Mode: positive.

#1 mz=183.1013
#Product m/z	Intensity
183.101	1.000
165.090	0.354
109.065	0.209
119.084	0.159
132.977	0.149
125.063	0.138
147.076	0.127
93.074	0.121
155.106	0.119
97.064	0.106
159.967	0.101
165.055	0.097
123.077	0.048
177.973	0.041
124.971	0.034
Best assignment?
C10H15O3+; most likely C10H14O3 as [M+H]+. No structure assigned. (p = 0.93). Retention time: 122 s.
Assigned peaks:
- 97.064 C6H9O+ (loss of C4H6O2)
- 109.065 C7H9O+ (loss of C3H6O2)
- 119.084 C9H11+ (loss of CH2O2 + H2O)
- 155.106 C9H15O2+ (loss of CO)
- 165.090 C10H13O2+ (loss of H2O)
- 183.101 C10H15O3+ precursor

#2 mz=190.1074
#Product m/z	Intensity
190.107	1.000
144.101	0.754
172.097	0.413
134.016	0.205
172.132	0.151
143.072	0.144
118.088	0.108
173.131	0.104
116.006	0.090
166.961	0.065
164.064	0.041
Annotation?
Ion formula C8H16NO4+; adduct and structure open. Class: Carboxylic acids and derivatives. (p = 1.00). Retention time: 126 s.
Assigned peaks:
- 144.101 C7H14NO2+ (loss of CH2O2)
- 172.097 C8H14NO3+ (loss of H2O)
- 190.107 C8H16NO4+ precursor

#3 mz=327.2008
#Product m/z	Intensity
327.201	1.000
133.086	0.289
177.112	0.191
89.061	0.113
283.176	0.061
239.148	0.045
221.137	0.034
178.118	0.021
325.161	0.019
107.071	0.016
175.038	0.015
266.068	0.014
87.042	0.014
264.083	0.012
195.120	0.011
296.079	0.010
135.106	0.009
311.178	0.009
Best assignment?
C14H30O8, seen as [M+H]+; assigned to heptaethylene glycol, OCCOCCOCCOCCOCCOCCOCCO. Class: Organooxygen compounds. (p = 0.93). Retention time: 140 s.
Assigned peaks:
- 107.071 C4H11O3+ from *OCCOCCO
- 133.086 C6H13O3+ from *CCOCCOCCO
- 177.112 C8H17O4+ from *CCOCCOCCOCCO
- 221.137 C10H21O5+ from *CCOCCOCCOCCOCCO
- 239.148 C10H23O6+ from *OCCOCCOCCOCCOCCO
- 283.176 C12H27O7+ (loss of C2H4O)
- 327.201 C14H31O8+ precursor
Possible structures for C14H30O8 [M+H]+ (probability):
- heptaethylene glycol, OCCOCCOCCOCCOCCOCCOCCO, p=93%
- none of these, p=7%

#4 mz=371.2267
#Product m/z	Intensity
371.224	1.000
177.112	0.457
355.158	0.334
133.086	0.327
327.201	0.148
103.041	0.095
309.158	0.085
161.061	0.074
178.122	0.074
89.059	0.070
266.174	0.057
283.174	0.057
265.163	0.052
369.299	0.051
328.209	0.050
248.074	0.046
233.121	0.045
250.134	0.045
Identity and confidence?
Ion formula C16H35O9+; adduct and structure open. (p = 0.91). Retention time: 143 s.
Assigned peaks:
- 89.059 C4H9O2+
- 133.086 C6H13O3+
- 161.061 C10H9O2+
- 177.112 C8H17O4+
- 265.163 C12H25O6+
- 283.174 C12H27O7+ (loss of C4H8O2)
- 327.201 C14H31O8+ (loss of C2H4O)
- 371.224 C16H35O9+ precursor

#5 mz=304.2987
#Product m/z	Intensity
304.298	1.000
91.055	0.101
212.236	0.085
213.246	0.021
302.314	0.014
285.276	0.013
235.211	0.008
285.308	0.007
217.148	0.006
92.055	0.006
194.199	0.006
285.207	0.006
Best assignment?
Benzododecinium, CCCCCCCCCCCC[N+](C)(C)Cc1ccccc1 or a close isomer (C21H38N, [M]+). Class: Benzene and substituted derivatives. (p = 0.93). Retention time: 351 s.
Assigned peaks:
- 91.055 C7H7+
- 212.236 C14H30N+ (loss of C7H8)
- 304.298 C21H38N+ precursor
Possible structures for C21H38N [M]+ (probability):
- Benzododecinium, CCCCCCCCCCCC[N+](C)(C)Cc1ccccc1, p=93%
- none of these, p=7%

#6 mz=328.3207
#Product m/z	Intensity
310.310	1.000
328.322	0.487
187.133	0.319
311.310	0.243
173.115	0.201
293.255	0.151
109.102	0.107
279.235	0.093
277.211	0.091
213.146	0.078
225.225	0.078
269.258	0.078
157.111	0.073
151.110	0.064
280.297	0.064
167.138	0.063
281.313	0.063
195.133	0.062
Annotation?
Ion formula C20H42NO2+; adduct and structure open. (p = 0.98). Retention time: 371 s.
Assigned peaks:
- 109.102 C8H13+
- 280.297 C19H38N+ (loss of CH4O2)
- 310.310 C20H40NO+ (loss of H2O)
- 328.322 C20H42NO2+ precursor

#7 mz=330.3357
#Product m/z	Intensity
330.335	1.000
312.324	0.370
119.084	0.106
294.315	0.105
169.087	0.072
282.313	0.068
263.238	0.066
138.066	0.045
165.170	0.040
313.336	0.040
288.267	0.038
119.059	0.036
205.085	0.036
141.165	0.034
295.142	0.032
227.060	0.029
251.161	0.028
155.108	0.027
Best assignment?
Ion formula C20H44NO2+; adduct and structure open. (p = 0.92). Retention time: 381 s.
Assigned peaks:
- 141.165 C10H21+
- 282.313 C19H40N+ (loss of CH4O2)
- 294.315 C20H40N+ (loss of 2 H2O)
- 312.324 C20H42NO+ (loss of H2O)
- 330.335 C20H44NO2+ precursor

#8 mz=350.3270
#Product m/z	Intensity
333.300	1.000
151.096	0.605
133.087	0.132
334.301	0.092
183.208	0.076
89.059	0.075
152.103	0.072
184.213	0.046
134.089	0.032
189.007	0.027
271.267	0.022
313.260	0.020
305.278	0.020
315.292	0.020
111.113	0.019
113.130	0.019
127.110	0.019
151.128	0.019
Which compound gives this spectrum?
C19H44NO4+; most likely C19H40O4 as [M+NH4]+. No structure assigned. Class: Organooxygen compounds. (p = 0.97). Retention time: 427 s.
Assigned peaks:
- 151.096 C6H15O4+
- 333.300 C19H41O4+ (loss of NH3)
Possible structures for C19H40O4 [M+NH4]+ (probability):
- 2-[2-(2-tridecoxyethoxy)ethoxy]ethanol, CCCCCCCCCCCCCOCCOCCOCCO, p=50%
- 2-[2-[2-(11-methyldodecoxy)ethoxy]ethoxy]ethanol, CC(C)CCCCCCCCCCOCCOCCOCCO, p=8%
- none of these, p=42%

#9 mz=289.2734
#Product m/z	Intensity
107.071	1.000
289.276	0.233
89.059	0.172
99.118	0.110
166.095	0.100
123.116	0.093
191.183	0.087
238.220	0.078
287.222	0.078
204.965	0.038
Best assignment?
C17H37O3+; most likely C17H36O3 as [M+H]+. No structure assigned. (p = 0.94). Retention time: 429 s.
Assigned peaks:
- 107.071 C4H11O3+
- 123.116 C9H15+
- 289.276 C17H37O3+ precursor
Possible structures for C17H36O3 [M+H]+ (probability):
- 2-(2-tridecoxyethoxy)ethanol, CCCCCCCCCCCCCOCCOCCO, p=39%
- 2-[2-(11-methyldodecoxy)ethoxy]ethanol, CC(C)CCCCCCCCCCOCCOCCO, p=4%
- none of these, p=57%

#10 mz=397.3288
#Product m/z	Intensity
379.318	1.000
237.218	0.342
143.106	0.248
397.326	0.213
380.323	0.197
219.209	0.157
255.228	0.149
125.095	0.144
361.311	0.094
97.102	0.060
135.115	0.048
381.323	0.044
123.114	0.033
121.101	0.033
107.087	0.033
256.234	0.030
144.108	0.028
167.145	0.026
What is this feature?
Ion formula C24H45O4+; adduct and structure open. (p = 0.99). Retention time: 490 s.
Assigned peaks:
- 97.102 C7H13+
- 125.095 C8H13O+
- 143.106 C8H15O2+
- 219.209 C16H27+
- 361.311 C24H41O2+ (loss of 2 H2O)
- 379.318 C24H43O3+ (loss of H2O)

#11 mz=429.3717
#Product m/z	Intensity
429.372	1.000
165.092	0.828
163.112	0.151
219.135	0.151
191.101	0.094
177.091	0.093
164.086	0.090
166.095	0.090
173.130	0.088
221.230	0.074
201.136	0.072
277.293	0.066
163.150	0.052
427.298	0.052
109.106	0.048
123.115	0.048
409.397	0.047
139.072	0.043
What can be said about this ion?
Ion formula C29H49O2+; adduct and structure open. (p = 0.99). Retention time: 585 s.
Assigned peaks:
- 123.115 C9H15+
- 163.112 C11H15O+
- 165.092 C10H13O2+
- 177.091 C11H13O2+
- 429.372 C29H49O2+ precursor

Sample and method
Organism: Homo sapiens
Acquired on: maXis
Preparation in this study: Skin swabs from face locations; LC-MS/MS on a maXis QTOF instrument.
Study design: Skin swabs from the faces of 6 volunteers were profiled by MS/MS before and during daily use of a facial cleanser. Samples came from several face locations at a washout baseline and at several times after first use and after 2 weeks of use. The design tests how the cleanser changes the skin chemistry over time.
This injection: material: facial skin swab; time: end of washout, week 4; treatment: no cleanser (washout, water only)
Project: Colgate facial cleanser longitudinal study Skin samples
